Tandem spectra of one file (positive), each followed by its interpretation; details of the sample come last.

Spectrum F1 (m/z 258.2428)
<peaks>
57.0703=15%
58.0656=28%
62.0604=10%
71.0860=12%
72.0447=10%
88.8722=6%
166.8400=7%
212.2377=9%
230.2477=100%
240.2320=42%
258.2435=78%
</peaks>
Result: Likely formula C15H31NO2 ([M+H]+, ion C15H32NO2+). tR 380 s.
Structure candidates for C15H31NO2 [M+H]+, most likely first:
- CCCCCCCCCCCCN(C=O)CCO (in silico) 20%
- not listed 80%
Peak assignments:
- 57.0703 C4H9+
- 58.0656 C3H8N+
- 62.0604 C2H8NO+
- 71.0860 C5H11+
- 72.0447 C3H6NO+
- 212.2377 C14H30N+ (loss of CH2O2)
- 230.2477 C14H32NO+ (loss of CO)
- 240.2320 C15H30NO+ (loss of H2O)
- 258.2435 C15H32NO2+ (precursor)

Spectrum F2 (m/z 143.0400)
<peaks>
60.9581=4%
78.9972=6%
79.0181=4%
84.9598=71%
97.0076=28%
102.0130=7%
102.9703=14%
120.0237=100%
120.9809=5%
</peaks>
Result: Unknown. tR 127 s.

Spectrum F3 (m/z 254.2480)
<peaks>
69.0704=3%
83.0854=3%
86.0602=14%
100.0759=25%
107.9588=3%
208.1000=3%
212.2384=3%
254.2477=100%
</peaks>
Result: The ion is C16H32NO+. tR 309 s.
Peak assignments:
- 69.0704 C5H9+
- 83.0854 C6H11+
- 86.0602 C4H8NO+
- 100.0759 C5H10NO+
- 212.2384 C14H30N+ (loss of C2H2O)
- 254.2477 C16H32NO+ (precursor)

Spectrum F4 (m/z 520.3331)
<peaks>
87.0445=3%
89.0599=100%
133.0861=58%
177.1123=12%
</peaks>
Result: C22H46O12, seen as [M+NH4]+; assigned to undecaethylene glycol, OCCOCCOCCOCCOCCOCCOCCOCCOCCOCCOCCO. tR 171 s.
Structure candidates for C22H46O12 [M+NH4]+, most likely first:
- undecaethylene glycol, OCCOCCOCCOCCOCCOCCOCCOCCOCCOCCOCCO 95%
- not listed 5%
Peak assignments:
- 89.0599 C4H9O2+ from *CCOCCO
- 133.0861 C6H13O3+ from *CCOCCOCCO
- 177.1123 C8H17O4+ from *CCOCCOCCOCCO

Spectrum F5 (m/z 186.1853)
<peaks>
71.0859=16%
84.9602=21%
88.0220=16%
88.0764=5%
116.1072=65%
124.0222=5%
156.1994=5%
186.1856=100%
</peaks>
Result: Likely formula C11H23NO ([M+H]+, ion C11H24NO+). tR 335 s.
Structure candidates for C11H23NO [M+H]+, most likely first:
- CCC(C)CNC(=O)C(C)C(C)C (in silico) 12%
- N-[(2S)-2-methylbutyl]hexanamide, CCCCCC(=O)NCC(C)CC 8%
- 3-methyl-N-(2-methylbutyl)pentanamide, CCC(C)CNC(=O)CC(C)CC 8%
- N-pentylhexanamide, CCCCCNC(=O)CCCCC 7%
- not listed 65%
Peak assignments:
- 71.0859 C5H11+
- 88.0764 C4H10NO+ (loss of C7H14)
- 116.1072 C6H14NO+ (loss of C5H10)
- 186.1856 C11H24NO+ (precursor)

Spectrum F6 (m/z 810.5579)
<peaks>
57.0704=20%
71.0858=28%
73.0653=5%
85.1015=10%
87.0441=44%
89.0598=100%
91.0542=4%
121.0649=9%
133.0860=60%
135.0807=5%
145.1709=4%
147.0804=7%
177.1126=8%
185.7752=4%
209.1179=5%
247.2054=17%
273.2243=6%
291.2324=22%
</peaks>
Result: Likely formula C41H76O14 ([M+NH4]+, ion C41H80NO14+). tR 408 s.
Structure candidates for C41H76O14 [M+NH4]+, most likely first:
- CCCCCCCCCc1ccc(OCCOCCOCCOCCOCCOCCOCCOCCOCCOCCOCCOCCOCCO)cc1 46%
- CCCCCCC(C)(C)c1ccc(OCCOCCOCCOCCOCCOCCOCCOCCOCCOCCOCCOCCOCCO)cc1 7%
- CCC(C)CCC(CC)c1ccc(OCCOCCOCCOCCOCCOCCOCCOCCOCCOCCOCCOCCOCCO)cc1 5%
- CCCCCC(C)(CC)c1ccc(OCCOCCOCCOCCOCCOCCOCCOCCOCCOCCOCCOCCOCCO)cc1 4%
- not listed 38%
Peak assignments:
- 57.0704 C4H9+
- 71.0858 C5H11+
- 73.0653 C4H9O+
- 85.1015 C6H13+
- 87.0441 C4H7O2+
- 89.0598 C4H9O2+
- 121.0649 C8H9O+
- 133.0860 C6H13O3+
- 135.0807 C9H11O+
- 147.0804 C10H11O+
- 177.1126 C8H17O4+
- 209.1179 C12H17O3+
- 247.2054 C17H27O+
- 291.2324 C19H31O2+

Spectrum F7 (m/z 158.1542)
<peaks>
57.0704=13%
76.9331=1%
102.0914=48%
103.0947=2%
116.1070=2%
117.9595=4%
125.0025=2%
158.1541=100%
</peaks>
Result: Likely formula C9H19NO ([M+H]+, ion C9H20NO+). tR 275 s.
Peak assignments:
- 57.0704 C4H9+
- 102.0914 C5H12NO+ (loss of C4H8)
- 158.1541 C9H20NO+ (precursor)

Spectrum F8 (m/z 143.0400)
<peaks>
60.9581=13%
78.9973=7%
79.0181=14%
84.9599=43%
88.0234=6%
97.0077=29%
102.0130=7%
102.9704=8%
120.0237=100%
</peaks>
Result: No annotation. tR 217 s.

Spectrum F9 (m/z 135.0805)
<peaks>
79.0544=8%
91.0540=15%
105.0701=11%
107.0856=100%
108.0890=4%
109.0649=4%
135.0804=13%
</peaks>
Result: The ion is C9H11O+. tR 186 s.
Peak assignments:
- 79.0544 C6H7+ (loss of C3H4O)
- 91.0540 C7H7+ (loss of C2H4O)
- 105.0701 C8H9+ (loss of CH2O)
- 107.0856 C8H11+ (loss of CO)
- 109.0649 C7H9O+ (loss of C2H2)
- 135.0804 C9H11O+ (precursor)

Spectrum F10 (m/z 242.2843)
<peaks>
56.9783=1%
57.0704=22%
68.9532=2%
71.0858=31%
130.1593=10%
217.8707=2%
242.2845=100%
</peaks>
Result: The ion is C16H36N+. Class: Organonitrogen compounds. tR 323 s.
Peak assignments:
- 57.0704 C4H9+
- 71.0858 C5H11+
- 130.1593 C8H20N+
- 242.2845 C16H36N+ (precursor)

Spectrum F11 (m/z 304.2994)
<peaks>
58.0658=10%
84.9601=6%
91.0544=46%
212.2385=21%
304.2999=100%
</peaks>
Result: [M]+ of C21H38N: Benzododecinium, CCCCCCCCCCCC[N+](C)(C)Cc1ccccc1, or an isomer much like it. Class: Benzene and substituted derivatives. tR 378 s.
Structure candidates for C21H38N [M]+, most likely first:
- Benzododecinium, CCCCCCCCCCCC[N+](C)(C)Cc1ccccc1 97%
- not listed 3%
Peak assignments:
- 58.0658 C3H8N+
- 91.0544 C7H7+
- 212.2385 C14H30N+ (loss of C7H8)
- 304.2999 C21H38N+ (precursor)

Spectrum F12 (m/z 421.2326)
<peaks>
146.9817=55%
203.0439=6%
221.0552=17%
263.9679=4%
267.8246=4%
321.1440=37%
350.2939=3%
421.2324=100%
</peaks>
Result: Likely formula C18H39O7P ([M+Na]+, ion C18H39NaO7P+). Class: Organic phosphoric acids and derivatives. tR 392 s.
Structure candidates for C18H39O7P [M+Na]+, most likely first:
- Tri(butoxyethyl)phosphate, CCCCOCCOP(=O)(OCCOCCCC)OCCOCCCC 17%
- not listed 83%
Peak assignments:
- 146.9817 C2H5NaO4P+
- 203.0439 C6H13NaO4P+
- 221.0552 C6H15NaO5P+
- 321.1440 C12H27NaO6P+
- 421.2324 C18H39NaO7P+ (precursor)

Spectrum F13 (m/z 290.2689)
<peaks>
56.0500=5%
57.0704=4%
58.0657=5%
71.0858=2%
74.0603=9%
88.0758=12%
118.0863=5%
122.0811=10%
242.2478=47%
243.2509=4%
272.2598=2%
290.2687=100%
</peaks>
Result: Likely formula C16H35NO3 ([M+H]+, ion C16H36NO3+). Class: Organonitrogen compounds. tR 306 s.
Structure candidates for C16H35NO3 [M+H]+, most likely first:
- N,N-bis(2-hydroxyethyl)dodecan-1-amine oxide, CCCCCCCCCCCC[N+]([O-])(CCO)CCO 49%
- not listed 51%
Peak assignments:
- 56.0500 C3H6N+
- 57.0704 C4H9+
- 58.0657 C3H8N+
- 74.0603 C3H8NO+
- 88.0758 C4H10NO+
- 118.0863 C5H12NO2+
- 122.0811 C4H12NO3+
- 242.2478 C15H32NO+ (loss of CH4O2)
- 272.2598 C16H34NO2+ (loss of H2O)
- 290.2687 C16H36NO3+ (precursor)

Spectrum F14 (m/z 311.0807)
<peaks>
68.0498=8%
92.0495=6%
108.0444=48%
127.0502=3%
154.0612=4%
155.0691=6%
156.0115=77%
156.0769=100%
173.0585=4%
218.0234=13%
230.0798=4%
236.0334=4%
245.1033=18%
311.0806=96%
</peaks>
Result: C12H14N4O4S, seen as [M+H]+. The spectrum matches Sulfadimethoxine, COc1cc(NS(=O)(=O)c2ccc(N)cc2)nc(OC)n1 (MSI level 2). The isomer Sulfadoxine (COc1ncnc(NS(=O)(=O)c2ccc(N)cc2)c1OC) fits about as well. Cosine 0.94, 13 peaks. tR 216 s.
Peak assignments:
- 92.0495 C6H6N+
- 108.0444 C6H6NO+
- 127.0502 C5H7N2O2+
- 154.0612 C6H8N3O2+
- 156.0115 C6H6NO2S+
- 156.0769 C6H10N3O2+
- 218.0234 C6H8N3O4S+ (loss of C6H7N)
- 245.1033 C12H13N4O2+ (loss of H2O2S)
- 311.0806 C12H15N4O4S+ (precursor)

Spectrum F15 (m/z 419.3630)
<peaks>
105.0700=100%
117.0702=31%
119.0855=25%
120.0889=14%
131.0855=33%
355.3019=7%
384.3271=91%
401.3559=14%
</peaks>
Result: Likely formula C26H46N2O2 ([M+H]+, ion C26H47N2O2+). tR 334 s.
Peak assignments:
- 105.0700 C8H9+
- 117.0702 C9H9+
- 119.0855 C9H11+
- 131.0855 C10H11+
- 355.3019 C25H39O+ (loss of CH8N2O)
- 384.3271 C26H42NO+ (loss of H2O + NH3)

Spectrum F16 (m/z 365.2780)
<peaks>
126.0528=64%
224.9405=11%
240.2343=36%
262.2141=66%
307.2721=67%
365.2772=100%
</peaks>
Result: [M+Na]+ of C19H38N2O3: Lauramidopropyl betaine, CCCCCCCCCCCC(=O)NCCC[N+](C)(C)CC(=O)[O-], or an isomer much like it. tR 296 s.
Structure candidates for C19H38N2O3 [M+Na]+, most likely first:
- Lauramidopropyl betaine, CCCCCCCCCCCC(=O)NCCC[N+](C)(C)CC(=O)[O-] 94%
- not listed 6%
Peak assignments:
- 126.0528 C4H9NNaO2+
- 262.2141 C15H29NNaO+
- 307.2721 C17H36N2NaO+ (loss of C2H2O2)
- 365.2772 C19H38N2NaO3+ (precursor)

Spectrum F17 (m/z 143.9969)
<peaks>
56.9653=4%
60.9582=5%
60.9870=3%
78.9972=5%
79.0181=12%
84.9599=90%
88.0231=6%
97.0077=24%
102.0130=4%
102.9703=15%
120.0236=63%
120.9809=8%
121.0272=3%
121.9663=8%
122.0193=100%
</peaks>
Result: Unassigned. tR 166 s.

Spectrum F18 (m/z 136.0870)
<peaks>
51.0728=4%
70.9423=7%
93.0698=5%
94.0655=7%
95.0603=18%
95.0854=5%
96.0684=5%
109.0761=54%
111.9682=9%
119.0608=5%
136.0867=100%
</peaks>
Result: The ion is C7H10N3+. tR 384 s.
Peak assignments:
- 94.0655 C6H8N+ (loss of CH2N2)
- 95.0603 C5H7N2+ (loss of C2H3N)
- 109.0761 C6H9N2+ (loss of HCN)
- 119.0608 C7H7N2+ (loss of NH3)
- 136.0867 C7H10N3+ (precursor)

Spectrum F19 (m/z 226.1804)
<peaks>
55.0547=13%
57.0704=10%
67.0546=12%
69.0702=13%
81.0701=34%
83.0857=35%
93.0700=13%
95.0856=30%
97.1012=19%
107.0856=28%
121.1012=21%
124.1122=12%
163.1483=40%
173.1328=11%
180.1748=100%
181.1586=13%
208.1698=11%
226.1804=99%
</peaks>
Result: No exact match. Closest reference: FA 13:1;O2 ([M+H-H2O]+ 227.1642), shifted by -0.9840 (+HN -O). Ion formula C13H24NO2+. Suggests O replaced by NH (such as acid to amide). The scaffold is a hypothesis. tR 260 s.
Peak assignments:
- 55.0547 C4H7+
- 57.0704 C4H9+
- 67.0546 C5H7+
- 69.0702 C5H9+
- 81.0701 C6H9+
- 83.0857 C6H11+
- 93.0700 C7H9+
- 95.0856 C7H11+
- 97.1012 C7H13+
- 107.0856 C8H11+
- 121.1012 C9H13+
- 124.1122 C8H14N+
- 163.1483 C12H19+ (loss of CH5NO2)
- 180.1748 C12H22N+ (loss of CH2O2)
- 181.1586 C12H21O+ (loss of CH3NO)
- 226.1804 C13H24NO2+ (precursor)

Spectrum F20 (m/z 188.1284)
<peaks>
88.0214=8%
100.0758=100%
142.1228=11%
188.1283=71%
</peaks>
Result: Likely formula C9H17NO3 ([M+H]+, ion C9H18NO3+). tR 17 s.
Structure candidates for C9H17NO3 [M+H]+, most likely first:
- ethyl 3-morpholin-4-ylpropanoate, CCOC(=O)CCN1CCOCC1 14%
- not listed 86%
Peak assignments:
- 100.0758 C5H10NO+ (loss of C4H8O2)
- 142.1228 C8H16NO+ (loss of CH2O2)
- 188.1283 C9H18NO3+ (precursor)

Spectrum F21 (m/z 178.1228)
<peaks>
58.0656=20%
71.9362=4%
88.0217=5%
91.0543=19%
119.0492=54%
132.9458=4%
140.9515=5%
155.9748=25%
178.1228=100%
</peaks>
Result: The ion is C11H16NO+. tR 110 s.
Structure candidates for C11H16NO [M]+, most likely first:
- trimethyl(phenacyl)azanium, C[N+](C)(C)CC(=O)c1ccccc1 23%
- (3-formylphenyl)methyl-trimethylazanium, C[N+](C)(C)Cc1cccc(C=O)c1 18%
- (2-formylphenyl)methyl-trimethylazanium, C[N+](C)(C)Cc1ccccc1C=O 17%
- (4-formylphenyl)methyl-trimethylazanium, C[N+](C)(C)Cc1ccc(C=O)cc1 4%
- not listed 38%
Peak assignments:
- 58.0656 C3H8N+
- 91.0543 C7H7+ (loss of C4H9NO)
- 119.0492 C8H7O+ (loss of C3H9N)
- 178.1228 C11H16NO+ (precursor)

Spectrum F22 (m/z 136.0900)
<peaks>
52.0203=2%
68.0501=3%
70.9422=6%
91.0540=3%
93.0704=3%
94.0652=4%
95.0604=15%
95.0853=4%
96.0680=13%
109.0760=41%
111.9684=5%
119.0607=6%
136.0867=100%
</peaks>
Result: The ion is C7H10N3+. tR 415 s.
Peak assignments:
- 68.0501 C4H6N+ (loss of C3H4N2)
- 94.0652 C6H8N+ (loss of CH2N2)
- 95.0604 C5H7N2+ (loss of C2H3N)
- 109.0760 C6H9N2+ (loss of HCN)
- 119.0607 C7H7N2+ (loss of NH3)
- 136.0867 C7H10N3+ (precursor)

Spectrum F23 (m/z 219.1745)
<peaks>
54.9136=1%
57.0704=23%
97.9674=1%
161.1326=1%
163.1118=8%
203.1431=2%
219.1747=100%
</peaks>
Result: Likely formula C15H22O ([M+H]+, ion C15H23O+). tR 394 s.
Structure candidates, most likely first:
- 3,5-Di-tert-butylbenzaldehyde, CC(C)(C)c1cc(C=O)cc(C(C)(C)C)c1 as [M+H]+ 35%
- 3,5-Di-tert-butyl-4-hydroxybenzyl alcohol, CC(C)(C)c1cc(CO)cc(C(C)(C)C)c1O as [M+H-H2O]+ 8%
- not listed 57%
Peak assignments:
- 57.0704 C4H9+
- 161.1326 C12H17+ (loss of C3H6O)
- 163.1118 C11H15O+ (loss of C4H8)
- 203.1431 C14H19O+ (loss of CH4)
- 219.1747 C15H23O+ (precursor)

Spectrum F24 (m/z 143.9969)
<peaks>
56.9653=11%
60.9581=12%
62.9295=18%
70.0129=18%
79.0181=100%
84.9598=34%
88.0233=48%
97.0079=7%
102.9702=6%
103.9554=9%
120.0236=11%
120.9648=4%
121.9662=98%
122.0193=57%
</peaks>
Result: Unassigned. tR 364 s.

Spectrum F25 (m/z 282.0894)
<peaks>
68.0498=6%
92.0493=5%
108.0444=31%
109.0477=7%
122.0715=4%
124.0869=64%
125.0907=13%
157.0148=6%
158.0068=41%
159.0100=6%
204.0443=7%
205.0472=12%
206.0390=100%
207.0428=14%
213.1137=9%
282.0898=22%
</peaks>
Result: Unassigned. tR 140 s.

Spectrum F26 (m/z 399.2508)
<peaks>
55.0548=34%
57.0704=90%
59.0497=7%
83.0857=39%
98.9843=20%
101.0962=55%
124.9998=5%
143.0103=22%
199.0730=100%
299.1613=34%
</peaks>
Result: C18H39O7P, seen as [M+H]+; assigned to Tri(butoxyethyl)phosphate, CCCCOCCOP(=O)(OCCOCCCC)OCCOCCCC. tR 393 s.
Structure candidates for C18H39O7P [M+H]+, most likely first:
- Tri(butoxyethyl)phosphate, CCCCOCCOP(=O)(OCCOCCCC)OCCOCCCC 97%
- not listed 3%
Peak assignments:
- 55.0548 C4H7+
- 57.0704 C4H9+ from *CCCC
- 59.0497 C3H7O+
- 83.0857 C6H11+
- 98.9843 H4O4P+
- 101.0962 C6H13O+ from *CCOCCCC
- 124.9998 C2H6O4P+
- 143.0103 C2H8O5P+
- 199.0730 C6H16O5P+
- 299.1613 C12H28O6P+ from *OP(=O)(OCCOCCCC)OCCOCCCC

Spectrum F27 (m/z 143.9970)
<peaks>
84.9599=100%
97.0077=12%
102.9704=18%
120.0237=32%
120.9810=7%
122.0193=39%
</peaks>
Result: Not annotated. tR 44 s.

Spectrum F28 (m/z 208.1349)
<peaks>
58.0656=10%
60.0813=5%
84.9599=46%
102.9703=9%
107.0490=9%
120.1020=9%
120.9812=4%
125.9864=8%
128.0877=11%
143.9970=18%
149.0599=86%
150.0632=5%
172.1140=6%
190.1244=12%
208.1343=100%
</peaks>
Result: The ion is C12H18NO2+. tR 15 s.
Structure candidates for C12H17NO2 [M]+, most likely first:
- Phenylalanine betaine, C[N+](C)(C)C(Cc1ccccc1)C(=O)[O-] 12%
- not listed 88%
Peak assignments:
- 58.0656 C3H8N+
- 60.0813 C3H10N+
- 107.0490 C7H7O+
- 120.1020 C5H14NO2+ (loss of C7H4)
- 149.0599 C9H9O2+ (loss of C3H9N)
- 208.1343 C12H18NO2+ (precursor)

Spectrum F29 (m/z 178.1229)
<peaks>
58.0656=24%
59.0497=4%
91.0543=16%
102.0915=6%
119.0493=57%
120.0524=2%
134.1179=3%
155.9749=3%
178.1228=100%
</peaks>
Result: The ion is C11H16NO+. tR 16 s.
Structure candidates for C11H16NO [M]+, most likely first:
- (3-formylphenyl)methyl-trimethylazanium, C[N+](C)(C)Cc1cccc(C=O)c1 18%
- (2-formylphenyl)methyl-trimethylazanium, C[N+](C)(C)Cc1ccccc1C=O 18%
- trimethyl(phenacyl)azanium, C[N+](C)(C)CC(=O)c1ccccc1 16%
- (4-formylphenyl)methyl-trimethylazanium, C[N+](C)(C)Cc1ccc(C=O)cc1 4%
- not listed 44%
Peak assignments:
- 58.0656 C3H8N+
- 59.0497 C3H7O+
- 91.0543 C7H7+ (loss of C4H9NO)
- 102.0915 C5H12NO+ (loss of C6H4)
- 119.0493 C8H7O+ (loss of C3H9N)
- 178.1228 C11H16NO+ (precursor)

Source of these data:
Source given for the study: C57BL/6N
Acquired on: Q Exactive
Preparation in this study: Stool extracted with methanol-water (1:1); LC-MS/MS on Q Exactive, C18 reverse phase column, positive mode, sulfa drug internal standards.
Run details: extract: methanol-water (1:1); latitude and longitude as deposited: 42.06 N, 87.67 W; method: C18 reverse phase, positive mode, Q Exactive; time: necropsy
Study: ONR Primary - Stool
Tags: sleep, GNPS, ONR, Stool, Metabolomics
Repository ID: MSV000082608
